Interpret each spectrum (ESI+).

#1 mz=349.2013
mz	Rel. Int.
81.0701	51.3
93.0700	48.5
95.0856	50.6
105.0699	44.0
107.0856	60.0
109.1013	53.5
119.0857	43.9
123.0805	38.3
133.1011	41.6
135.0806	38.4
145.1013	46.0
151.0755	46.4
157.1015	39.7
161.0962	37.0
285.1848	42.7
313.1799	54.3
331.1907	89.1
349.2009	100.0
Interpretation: Likely formula C20H28O5 ([M+H]+, ion C20H29O5+). Eluted at 461 s.
Peak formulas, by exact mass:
- m/z 81.0701 C6H9+
- m/z 93.0700 C7H9+
- m/z 95.0856 C7H11+
- m/z 105.0699 C8H9+
- m/z 107.0856 C8H11+
- m/z 109.1013 C8H13+
- m/z 119.0857 C9H11+
- m/z 123.0805 C8H11O+
- m/z 133.1011 C10H13+
- m/z 135.0806 C9H11O+
- m/z 145.1013 C11H13+
- m/z 151.0755 C9H11O2+
- m/z 157.1015 C12H13+
- m/z 161.0962 C11H13O+
- m/z 285.1848 C19H25O2+ (CH2O2 + H2O lost)
- m/z 313.1799 C20H25O3+ (2 H2O lost)
- m/z 331.1907 C20H27O4+ (H2O lost)
- m/z 349.2009 precursor

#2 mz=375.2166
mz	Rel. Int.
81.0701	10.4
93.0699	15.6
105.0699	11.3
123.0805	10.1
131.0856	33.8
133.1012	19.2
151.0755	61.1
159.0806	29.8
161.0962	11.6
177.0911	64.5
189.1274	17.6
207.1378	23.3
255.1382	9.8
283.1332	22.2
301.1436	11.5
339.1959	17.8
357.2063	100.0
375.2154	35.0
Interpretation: Composition C22H31O5+; not identified further. Eluted at 466 s.
Peak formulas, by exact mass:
- m/z 81.0701 C6H9+
- m/z 93.0699 C7H9+
- m/z 105.0699 C8H9+
- m/z 123.0805 C8H11O+
- m/z 131.0856 C10H11+
- m/z 133.1012 C10H13+
- m/z 151.0755 C9H11O2+
- m/z 159.0806 C11H11O+
- m/z 161.0962 C11H13O+
- m/z 177.0911 C11H13O2+
- m/z 189.1274 C13H17O+
- m/z 207.1378 C13H19O2+
- m/z 255.1382 C17H19O2+
- m/z 301.1436 C18H21O4+ (C4H10O lost)
- m/z 339.1959 C22H27O3+ (2 H2O lost)
- m/z 357.2063 C22H29O4+ (H2O lost)
- m/z 375.2154 precursor

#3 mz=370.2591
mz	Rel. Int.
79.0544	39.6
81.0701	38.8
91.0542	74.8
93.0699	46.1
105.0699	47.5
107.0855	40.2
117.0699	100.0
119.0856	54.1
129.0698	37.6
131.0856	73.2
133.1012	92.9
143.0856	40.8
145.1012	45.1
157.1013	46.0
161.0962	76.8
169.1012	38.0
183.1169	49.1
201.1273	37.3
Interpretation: Level 3: related to the [M+NH4]+ ion of 7-hydroxy-1,4a-dimethyl-9-oxo-7-propan-2-yl-2,3,4,4b,5,6,10,10a-octahydrophenanthrene-1-carboxylic acid, CC(C)C1(O)C=C2C(=O)CC3C(C)(C(=O)O)CCCC3(C)C2CC1, with +H2O (+18.0106 Da). That gives C20H36NO5+. The scaffold is a hypothesis. Eluted at 467 s.
Peak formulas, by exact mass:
- m/z 79.0544 C6H7+
- m/z 81.0701 C6H9+
- m/z 91.0542 C7H7+
- m/z 93.0699 C7H9+
- m/z 105.0699 C8H9+
- m/z 107.0855 C8H11+
- m/z 117.0699 C9H9+
- m/z 119.0856 C9H11+
- m/z 129.0698 C10H9+
- m/z 131.0856 C10H11+
- m/z 133.1012 C10H13+
- m/z 143.0856 C11H11+
- m/z 145.1012 C11H13+
- m/z 157.1013 C12H13+
- m/z 161.0962 C11H13O+
- m/z 169.1012 C13H13+
- m/z 183.1169 C14H15+
- m/z 201.1273 C14H17O+

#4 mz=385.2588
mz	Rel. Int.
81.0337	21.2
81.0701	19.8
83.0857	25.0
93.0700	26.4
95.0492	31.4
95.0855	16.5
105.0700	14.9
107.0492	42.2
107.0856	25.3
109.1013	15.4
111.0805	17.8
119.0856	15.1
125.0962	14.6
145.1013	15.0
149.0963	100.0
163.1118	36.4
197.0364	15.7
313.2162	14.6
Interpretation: Likely formula C21H36O6 ([M+H]+, ion C21H37O6+). Eluted at 468 s.
Peak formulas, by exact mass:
- m/z 81.0337 C5H5O+
- m/z 81.0701 C6H9+
- m/z 83.0857 C6H11+
- m/z 93.0700 C7H9+
- m/z 95.0492 C6H7O+
- m/z 95.0855 C7H11+
- m/z 105.0700 C8H9+
- m/z 107.0492 C7H7O+
- m/z 107.0856 C8H11+
- m/z 109.1013 C8H13+
- m/z 111.0805 C7H11O+
- m/z 119.0856 C9H11+
- m/z 125.0962 C8H13O+
- m/z 145.1013 C11H13+
- m/z 149.0963 C10H13O+
- m/z 163.1118 C11H15O+
- m/z 313.2162 C21H29O2+ (H8O4 lost)

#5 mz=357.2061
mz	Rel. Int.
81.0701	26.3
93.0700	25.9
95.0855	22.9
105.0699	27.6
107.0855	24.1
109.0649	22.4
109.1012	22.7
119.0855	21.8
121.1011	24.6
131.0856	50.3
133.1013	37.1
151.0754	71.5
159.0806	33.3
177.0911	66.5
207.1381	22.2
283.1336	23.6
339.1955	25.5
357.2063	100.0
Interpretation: Composition C22H29O4+; not identified further. Possibly an in-source product of scan 2. Eluted at 469 s.
Peak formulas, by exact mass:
- m/z 81.0701 C6H9+
- m/z 93.0700 C7H9+
- m/z 95.0855 C7H11+
- m/z 105.0699 C8H9+
- m/z 107.0855 C8H11+
- m/z 109.0649 C7H9O+
- m/z 109.1012 C8H13+
- m/z 119.0855 C9H11+
- m/z 121.1011 C9H13+
- m/z 131.0856 C10H11+
- m/z 133.1013 C10H13+
- m/z 151.0754 C9H11O2+
- m/z 159.0806 C11H11O+
- m/z 177.0911 C11H13O2+
- m/z 207.1381 C13H19O2+
- m/z 283.1336 C18H19O3+ (C4H10O lost)
- m/z 339.1955 C22H27O3+ (H2O lost)
- m/z 357.2063 precursor

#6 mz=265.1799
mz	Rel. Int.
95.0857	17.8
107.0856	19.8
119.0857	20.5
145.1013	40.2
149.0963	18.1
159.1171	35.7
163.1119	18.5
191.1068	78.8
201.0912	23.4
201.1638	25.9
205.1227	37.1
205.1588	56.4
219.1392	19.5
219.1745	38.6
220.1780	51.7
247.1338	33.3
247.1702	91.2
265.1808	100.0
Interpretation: Composition C16H25O3+; not identified further. Eluted at 471 s.
Peak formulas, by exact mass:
- m/z 95.0857 C7H11+
- m/z 107.0856 C8H11+
- m/z 119.0857 C9H11+
- m/z 145.1013 C11H13+
- m/z 149.0963 C10H13O+
- m/z 159.1171 C12H15+
- m/z 163.1119 C11H15O+
- m/z 191.1068 C12H15O2+ (C4H10O lost)
- m/z 201.1638 C15H21+ (CH2O2 + H2O lost)
- m/z 205.1227 C13H17O2+ (C3H8O lost)
- m/z 205.1588 C14H21O+ (C2H4O2 lost)
- m/z 219.1745 C15H23O+ (CH2O2 lost)
- m/z 247.1702 C16H23O2+ (H2O lost)
- m/z 265.1808 precursor

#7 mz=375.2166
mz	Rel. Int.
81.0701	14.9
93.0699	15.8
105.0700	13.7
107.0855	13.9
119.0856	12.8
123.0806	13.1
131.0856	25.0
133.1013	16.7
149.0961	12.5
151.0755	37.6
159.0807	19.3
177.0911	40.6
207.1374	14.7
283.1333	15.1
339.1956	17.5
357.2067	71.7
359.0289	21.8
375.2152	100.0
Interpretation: Composition C22H31O5+; not identified further. Eluted at 472 s.
Peak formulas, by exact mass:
- m/z 81.0701 C6H9+
- m/z 93.0699 C7H9+
- m/z 105.0700 C8H9+
- m/z 107.0855 C8H11+
- m/z 119.0856 C9H11+
- m/z 123.0806 C8H11O+
- m/z 131.0856 C10H11+
- m/z 133.1013 C10H13+
- m/z 149.0961 C10H13O+
- m/z 151.0755 C9H11O2+
- m/z 159.0807 C11H11O+
- m/z 177.0911 C11H13O2+
- m/z 207.1374 C13H19O2+
- m/z 339.1956 C22H27O3+ (2 H2O lost)
- m/z 357.2067 C22H29O4+ (H2O lost)
- m/z 375.2152 precursor

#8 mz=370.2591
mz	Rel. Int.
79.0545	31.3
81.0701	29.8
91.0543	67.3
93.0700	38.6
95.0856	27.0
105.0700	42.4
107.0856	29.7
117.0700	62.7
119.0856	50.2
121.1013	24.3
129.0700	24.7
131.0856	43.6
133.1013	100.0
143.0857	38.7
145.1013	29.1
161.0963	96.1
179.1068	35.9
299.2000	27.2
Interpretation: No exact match. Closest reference: 7-hydroxy-1,4a-dimethyl-9-oxo-7-propan-2-yl-2,3,4,4b,5,6,10,10a-octahydrophenanthrene-1-carboxylic acid, CC(C)C1(O)C=C2C(=O)CC3C(C)(C(=O)O)CCCC3(C)C2CC1 ([M+NH4]+ 352.2482), shifted by +18.0106 (+H2O). That gives C20H36NO5+. The link is tentative. Eluted at 473 s.
Peak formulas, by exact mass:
- m/z 79.0545 C6H7+
- m/z 81.0701 C6H9+
- m/z 91.0543 C7H7+
- m/z 93.0700 C7H9+
- m/z 95.0856 C7H11+
- m/z 105.0700 C8H9+
- m/z 107.0856 C8H11+
- m/z 117.0700 C9H9+
- m/z 119.0856 C9H11+
- m/z 121.1013 C9H13+
- m/z 129.0700 C10H9+
- m/z 131.0856 C10H11+
- m/z 133.1013 C10H13+
- m/z 143.0857 C11H11+
- m/z 145.1013 C11H13+
- m/z 161.0963 C11H13O+

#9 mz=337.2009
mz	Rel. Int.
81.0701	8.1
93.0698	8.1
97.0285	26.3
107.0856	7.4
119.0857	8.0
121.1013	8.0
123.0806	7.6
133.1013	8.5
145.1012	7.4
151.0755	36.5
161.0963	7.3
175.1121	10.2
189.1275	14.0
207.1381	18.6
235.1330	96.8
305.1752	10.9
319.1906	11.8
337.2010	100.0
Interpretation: Composition C19H29O5+; not identified further. Eluted at 473 s.
Peak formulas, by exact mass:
- m/z 81.0701 C6H9+
- m/z 93.0698 C7H9+
- m/z 97.0285 C5H5O2+
- m/z 107.0856 C8H11+
- m/z 119.0857 C9H11+
- m/z 121.1013 C9H13+
- m/z 123.0806 C8H11O+
- m/z 133.1013 C10H13+
- m/z 145.1012 C11H13+
- m/z 151.0755 C9H11O2+
- m/z 161.0963 C11H13O+
- m/z 175.1121 C12H15O+
- m/z 189.1275 C13H17O+
- m/z 207.1381 C13H19O2+
- m/z 235.1330 C14H19O3+
- m/z 305.1752 C18H25O4+ (CH4O lost)
- m/z 319.1906 C19H27O4+ (H2O lost)
- m/z 337.2010 precursor

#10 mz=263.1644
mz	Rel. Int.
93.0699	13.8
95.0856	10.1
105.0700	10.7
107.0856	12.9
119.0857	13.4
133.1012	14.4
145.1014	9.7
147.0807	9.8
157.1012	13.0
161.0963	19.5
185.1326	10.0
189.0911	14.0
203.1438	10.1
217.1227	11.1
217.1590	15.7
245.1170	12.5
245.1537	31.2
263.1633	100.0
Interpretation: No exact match. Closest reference: artemisinin, CC1CCC2C(C)C(=O)OC3OC4(C)CCC1C32OO4 ([M+H-H2O]+ 265.1434), shifted by -1.9793 (+CH2 -O). Ion formula C16H23O3+. The scaffold is a hypothesis. Eluted at 474 s.
Peak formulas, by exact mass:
- m/z 93.0699 C7H9+
- m/z 95.0856 C7H11+
- m/z 105.0700 C8H9+
- m/z 107.0856 C8H11+
- m/z 119.0857 C9H11+
- m/z 133.1012 C10H13+
- m/z 145.1014 C11H13+
- m/z 147.0807 C10H11O+
- m/z 157.1012 C12H13+
- m/z 161.0963 C11H13O+
- m/z 185.1326 C14H17+ (C2H6O3 lost)
- m/z 189.0911 C12H13O2+ (C4H10O lost)
- m/z 203.1438 C14H19O+ (C2H4O2 lost)
- m/z 217.1590 C15H21O+ (CH2O2 lost)
- m/z 245.1537 C16H21O2+ (H2O lost)
- m/z 263.1633 precursor

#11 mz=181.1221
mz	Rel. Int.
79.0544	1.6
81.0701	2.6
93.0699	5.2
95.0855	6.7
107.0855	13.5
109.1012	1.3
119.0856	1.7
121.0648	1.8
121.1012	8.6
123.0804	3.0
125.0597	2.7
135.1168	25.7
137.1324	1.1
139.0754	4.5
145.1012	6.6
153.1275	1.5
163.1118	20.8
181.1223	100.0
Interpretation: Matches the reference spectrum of Dihydroactinidiolide. Formula C11H16O2, ion [M+H]+, structure CC1(C)CCCC2(C)OC(=O)C=C12. A positional isomer or stereoisomer could give the same spectrum. Eluted at 478 s.
Peak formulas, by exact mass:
- m/z 79.0544 C6H7+
- m/z 81.0701 C6H9+
- m/z 93.0699 C7H9+ (C4H8O2 lost)
- m/z 95.0855 C7H11+ (C4H6O2 lost)
- m/z 107.0855 C8H11+ (C3H6O2 lost)
- m/z 109.1012 C8H13+ (C3H4O2 lost)
- m/z 119.0856 C9H11+ (C2H6O2 lost)
- m/z 121.0648 C8H9O+ (C3H8O lost)
- m/z 121.1012 C9H13+ (C2H4O2 lost)
- m/z 123.0804 C8H11O+ (C3H6O lost)
- m/z 125.0597 C7H9O2+ (C4H8 lost)
- m/z 135.1168 C10H15+ (CH2O2 lost)
- m/z 137.1324 C10H17+ (CO2 lost)
- m/z 139.0754 C8H11O2+ (C3H6 lost)
- m/z 145.1012 C11H13+ (2 H2O lost)
- m/z 153.1275 C10H17O+ (CO lost)
- m/z 163.1118 C11H15O+ (H2O lost)
- m/z 181.1223 precursor

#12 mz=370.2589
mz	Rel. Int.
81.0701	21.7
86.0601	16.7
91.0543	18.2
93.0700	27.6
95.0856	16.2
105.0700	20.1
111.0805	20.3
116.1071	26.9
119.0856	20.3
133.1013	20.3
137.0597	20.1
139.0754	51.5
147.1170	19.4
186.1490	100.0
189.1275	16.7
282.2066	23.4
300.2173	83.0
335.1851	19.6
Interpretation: Composition C20H36NO5+; not identified further. Eluted at 485 s.
Peak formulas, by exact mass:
- m/z 81.0701 C6H9+
- m/z 91.0543 C7H7+
- m/z 93.0700 C7H9+
- m/z 95.0856 C7H11+
- m/z 105.0700 C8H9+
- m/z 111.0805 C7H11O+
- m/z 119.0856 C9H11+
- m/z 133.1013 C10H13+
- m/z 137.0597 C8H9O2+
- m/z 139.0754 C8H11O2+
- m/z 147.1170 C11H15+
- m/z 186.1490 C10H20NO2+
- m/z 189.1275 C13H17O+
- m/z 282.2066 C16H28NO3+ (C4H8O2 lost)
- m/z 300.2173 C16H30NO4+ (C4H6O lost)

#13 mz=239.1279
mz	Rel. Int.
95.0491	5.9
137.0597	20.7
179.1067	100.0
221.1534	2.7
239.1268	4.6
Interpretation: Likely formula C13H18O4 ([M+H]+, ion C13H19O4+). Eluted at 485 s.
Peak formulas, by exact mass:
- m/z 95.0491 C6H7O+
- m/z 137.0597 C8H9O2+
- m/z 179.1067 C11H15O2+ (C2H4O2 lost)
- m/z 239.1268 precursor

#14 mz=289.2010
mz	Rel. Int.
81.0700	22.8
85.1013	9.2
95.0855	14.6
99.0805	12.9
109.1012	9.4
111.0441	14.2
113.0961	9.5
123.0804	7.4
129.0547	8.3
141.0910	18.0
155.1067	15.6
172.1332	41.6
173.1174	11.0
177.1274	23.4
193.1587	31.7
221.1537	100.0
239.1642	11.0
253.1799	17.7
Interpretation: Likely formula C15H28O5 ([M+H]+, ion C15H29O5+). Eluted at 486 s.
Peak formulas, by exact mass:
- m/z 81.0700 C6H9+
- m/z 85.1013 C6H13+
- m/z 95.0855 C7H11+
- m/z 99.0805 C6H11O+
- m/z 109.1012 C8H13+
- m/z 111.0441 C6H7O2+
- m/z 113.0961 C7H13O+
- m/z 123.0804 C8H11O+
- m/z 129.0547 C6H9O3+
- m/z 141.0910 C8H13O2+
- m/z 155.1067 C9H15O2+
- m/z 173.1174 C9H17O3+
- m/z 177.1274 C12H17O+
- m/z 193.1587 C13H21O+ (C2H8O4 lost)
- m/z 221.1537 C14H21O2+ (CH8O3 lost)
- m/z 239.1642 C14H23O3+ (CH6O2 lost)
- m/z 253.1799 C15H25O3+ (2 H2O lost)

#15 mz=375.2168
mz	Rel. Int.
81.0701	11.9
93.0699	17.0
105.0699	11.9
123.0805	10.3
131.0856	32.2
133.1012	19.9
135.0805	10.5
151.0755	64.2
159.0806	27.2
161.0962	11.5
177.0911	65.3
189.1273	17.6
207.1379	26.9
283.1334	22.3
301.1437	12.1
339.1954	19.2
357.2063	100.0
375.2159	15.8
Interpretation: Composition C22H31O5+; not identified further. Eluted at 487 s.
Peak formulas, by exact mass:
- m/z 81.0701 C6H9+
- m/z 93.0699 C7H9+
- m/z 105.0699 C8H9+
- m/z 123.0805 C8H11O+
- m/z 131.0856 C10H11+
- m/z 133.1012 C10H13+
- m/z 135.0805 C9H11O+
- m/z 151.0755 C9H11O2+
- m/z 159.0806 C11H11O+
- m/z 161.0962 C11H13O+
- m/z 177.0911 C11H13O2+
- m/z 189.1273 C13H17O+
- m/z 207.1379 C13H19O2+
- m/z 301.1437 C18H21O4+ (C4H10O lost)
- m/z 339.1954 C22H27O3+ (2 H2O lost)
- m/z 357.2063 C22H29O4+ (H2O lost)
- m/z 375.2159 precursor

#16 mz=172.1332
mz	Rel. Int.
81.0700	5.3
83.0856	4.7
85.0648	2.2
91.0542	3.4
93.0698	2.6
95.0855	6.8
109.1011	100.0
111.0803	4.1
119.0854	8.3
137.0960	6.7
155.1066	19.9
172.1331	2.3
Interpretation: Composition C9H18NO2+; not identified further. Eluted at 488 s.
Peak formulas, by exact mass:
- m/z 81.0700 C6H9+ (C3H9NO2 lost)
- m/z 83.0856 C6H11+ (C3H7NO2 lost)
- m/z 95.0855 C7H11+ (C2H7NO2 lost)
- m/z 109.1011 C8H13+ (CH5NO2 lost)
- m/z 111.0803 C7H11O+ (C2H7NO lost)
- m/z 119.0854 C9H11+ (2 H2O + NH3 lost)
- m/z 137.0960 C9H13O+ (H2O + NH3 lost)
- m/z 155.1066 C9H15O2+ (NH3 lost)
- m/z 172.1331 precursor

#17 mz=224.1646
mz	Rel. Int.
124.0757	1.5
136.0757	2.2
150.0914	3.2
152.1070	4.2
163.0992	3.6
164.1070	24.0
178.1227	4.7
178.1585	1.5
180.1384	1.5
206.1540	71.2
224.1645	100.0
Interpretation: Composition C13H22NO2+; not identified further. Eluted at 489 s.
Peak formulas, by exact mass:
- m/z 150.0914 C9H12NO+ (C4H10O lost)
- m/z 152.1070 C9H14NO+ (C4H8O lost)
- m/z 164.1070 C10H14NO+ (C3H8O lost)
- m/z 178.1227 C11H16NO+ (C2H6O lost)
- m/z 206.1540 C13H20NO+ (H2O lost)
- m/z 224.1645 precursor

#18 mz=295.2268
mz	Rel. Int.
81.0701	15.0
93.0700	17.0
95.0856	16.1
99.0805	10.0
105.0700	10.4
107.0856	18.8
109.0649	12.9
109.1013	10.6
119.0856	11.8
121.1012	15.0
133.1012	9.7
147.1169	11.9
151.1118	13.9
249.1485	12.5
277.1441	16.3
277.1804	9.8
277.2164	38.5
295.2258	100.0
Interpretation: Composition C18H31O3+; not identified further. Eluted at 493 s.
Peak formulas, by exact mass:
- m/z 81.0701 C6H9+
- m/z 93.0700 C7H9+
- m/z 95.0856 C7H11+
- m/z 99.0805 C6H11O+
- m/z 105.0700 C8H9+
- m/z 107.0856 C8H11+
- m/z 109.0649 C7H9O+
- m/z 109.1013 C8H13+
- m/z 119.0856 C9H11+
- m/z 121.1012 C9H13+
- m/z 133.1012 C10H13+
- m/z 147.1169 C11H15+
- m/z 151.1118 C10H15O+
- m/z 277.2164 C18H29O2+ (H2O lost)
- m/z 295.2258 precursor

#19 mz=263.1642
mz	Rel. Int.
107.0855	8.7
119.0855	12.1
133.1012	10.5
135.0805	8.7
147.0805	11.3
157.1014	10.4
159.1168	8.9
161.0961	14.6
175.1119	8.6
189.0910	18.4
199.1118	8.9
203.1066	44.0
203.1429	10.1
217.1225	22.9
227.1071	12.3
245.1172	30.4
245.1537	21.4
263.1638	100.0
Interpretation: Composition C16H23O3+; not identified further. Eluted at 494 s.
Peak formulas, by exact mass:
- m/z 107.0855 C8H11+
- m/z 119.0855 C9H11+
- m/z 133.1012 C10H13+
- m/z 135.0805 C9H11O+
- m/z 147.0805 C10H11O+
- m/z 157.1014 C12H13+
- m/z 159.1168 C12H15+
- m/z 161.0961 C11H13O+
- m/z 175.1119 C12H15O+ (C4H8O2 lost)
- m/z 189.0910 C12H13O2+ (C4H10O lost)
- m/z 199.1118 C14H15O+ (C2H8O2 lost)
- m/z 203.1066 C13H15O2+ (C3H8O lost)
- m/z 203.1429 C14H19O+ (C2H4O2 lost)
- m/z 217.1225 C14H17O2+ (C2H6O lost)
- m/z 245.1537 C16H21O2+ (H2O lost)
- m/z 263.1638 precursor

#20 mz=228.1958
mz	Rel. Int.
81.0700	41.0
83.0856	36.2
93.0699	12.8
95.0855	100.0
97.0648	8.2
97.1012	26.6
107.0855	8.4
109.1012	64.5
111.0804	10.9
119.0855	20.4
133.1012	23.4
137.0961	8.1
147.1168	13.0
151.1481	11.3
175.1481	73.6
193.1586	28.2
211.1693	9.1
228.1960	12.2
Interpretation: Composition C13H26NO2+; not identified further. Likely class: Fatty Acyls. Eluted at 495 s.
Peak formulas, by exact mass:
- m/z 81.0700 C6H9+
- m/z 83.0856 C6H11+
- m/z 93.0699 C7H9+
- m/z 95.0855 C7H11+
- m/z 97.0648 C6H9O+
- m/z 97.1012 C7H13+
- m/z 107.0855 C8H11+
- m/z 109.1012 C8H13+
- m/z 111.0804 C7H11O+
- m/z 119.0855 C9H11+
- m/z 133.1012 C10H13+ (C3H13NO2 lost)
- m/z 147.1168 C11H15+ (C2H11NO2 lost)
- m/z 151.1481 C11H19+ (C2H7NO2 lost)
- m/z 175.1481 C13H19+ (2 H2O + NH3 lost)
- m/z 193.1586 C13H21O+ (H2O + NH3 lost)
- m/z 211.1693 C13H23O2+ (NH3 lost)
- m/z 228.1960 precursor

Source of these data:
Source given for the study: environmental samples
Acquired on: Q Exactive
Study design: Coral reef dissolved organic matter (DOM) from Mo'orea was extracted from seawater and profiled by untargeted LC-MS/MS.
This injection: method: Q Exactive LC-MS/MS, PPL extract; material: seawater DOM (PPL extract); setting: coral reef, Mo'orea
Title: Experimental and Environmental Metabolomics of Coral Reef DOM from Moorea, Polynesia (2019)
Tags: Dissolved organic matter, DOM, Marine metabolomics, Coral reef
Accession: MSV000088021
